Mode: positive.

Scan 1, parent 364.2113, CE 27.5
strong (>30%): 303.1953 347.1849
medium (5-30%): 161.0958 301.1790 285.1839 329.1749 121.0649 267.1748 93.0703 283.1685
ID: C20H30NO5+; most likely C20H26O5 as [M+NH4]+. No structure assigned.
Structure candidates for C20H26O5 [M+NH4]+, most likely first: CC12CC(C(=O)O)C(=O)C=C1CCC1C2C(=O)CC2(C)C(O)CCC12: 0.07 | CC12CCC(=O)C=C1CCC1C2C(=O)CC2(C)C1CCC2(O)C(=O)O: 0.07 | not listed: 0.86
Annotated peaks: 347.1849: C20H27O5+ (NH3 lost) | 329.1749: C20H25O4+ (H2O + NH3 lost) | 303.1953: C19H27O3+ (CH3NO2 lost) | 301.1790: C19H25O3+ (CH5NO2 lost) | 285.1839: C19H25O2+ (CH5NO3 lost) | 283.1685: C19H23O2+ (CH7NO3 lost) | 267.1748: C19H23O+ (CH7NO4 lost) | 161.0958: C11H13O+ | 121.0649: C8H9O+ | 93.0703: C7H9+

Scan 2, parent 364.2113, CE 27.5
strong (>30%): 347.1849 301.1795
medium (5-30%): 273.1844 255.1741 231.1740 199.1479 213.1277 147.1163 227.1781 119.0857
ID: C20H30NO5+; most likely C20H26O5 as [M+NH4]+. No structure assigned.
Annotated peaks: 347.1849: C20H27O5+ (NH3 lost) | 301.1795: C19H25O3+ (CH5NO2 lost) | 273.1844: C18H25O2+ (C2H5NO3 lost) | 255.1741: C18H23O+ | 231.1740: C16H23O+ | 213.1277: C15H17O+ | 199.1479: C15H19+ | 147.1163: C11H15+ | 119.0857: C9H11+

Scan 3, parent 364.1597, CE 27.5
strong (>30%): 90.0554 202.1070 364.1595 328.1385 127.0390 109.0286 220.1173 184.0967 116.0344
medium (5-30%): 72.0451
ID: The ion is C15H26NO9+.
Annotated peaks: 364.1595: C15H26NO9+ (precursor) | 328.1385: C15H22NO7+ (2 H2O lost) | 220.1173: C9H18NO5+ | 202.1070: C9H16NO4+ | 184.0967: C9H14NO3+ | 127.0390: C6H7O3+ | 116.0344: C4H6NO3+ | 109.0286: C6H5O2+ | 90.0554: C3H8NO2+ | 72.0451: C3H6NO+

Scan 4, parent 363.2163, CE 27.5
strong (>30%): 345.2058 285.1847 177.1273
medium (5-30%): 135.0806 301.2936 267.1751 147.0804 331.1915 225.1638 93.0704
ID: The ion is C21H31O5+.
Annotated peaks: 345.2058: C21H29O4+ (H2O lost) | 331.1915: C20H27O4+ (CH4O lost) | 285.1847: C19H25O2+ (C2H6O3 lost) | 267.1751: C19H23O+ (C2H8O4 lost) | 225.1638: C17H21+ | 177.1273: C12H17O+ | 147.0804: C10H11O+ | 135.0806: C9H11O+ | 93.0704: C7H9+

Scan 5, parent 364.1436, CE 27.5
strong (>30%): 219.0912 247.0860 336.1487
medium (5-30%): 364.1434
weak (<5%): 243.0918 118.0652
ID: C24H18N3O+; most likely C24H17N3O as [M+H]+. No structure assigned.
Structure candidates for C24H17N3O [M+H]+, most likely first: Trisindoline, O=C1Nc2ccccc2C1(c1c[nH]c2ccccc12)c1c[nH]c2ccccc12: 0.30 | 3,3-bis(1H-indol-2-yl)-1H-indol-2-one, O=C1Nc2ccccc2C1(c1cc2ccccc2[nH]1)c1cc2ccccc2[nH]1: 0.10 | O=C1Nc2ccccc2C1(c1cc2ccccc2[nH]1)c1c[nH]c2ccccc12 (in silico): 0.03 | not listed: 0.57
Annotated peaks: 364.1434: C24H18N3O+ (precursor) | 336.1487: C23H18N3+ (CO lost) | 247.0860: C16H11N2O+ | 219.0912: C15H11N2+

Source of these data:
Organism listed for the study: Oryza sativa
Acquired on: Q Exactive
Dataset: Reference metabolome of Oryza sativa, several tissues, redundant spectra removed
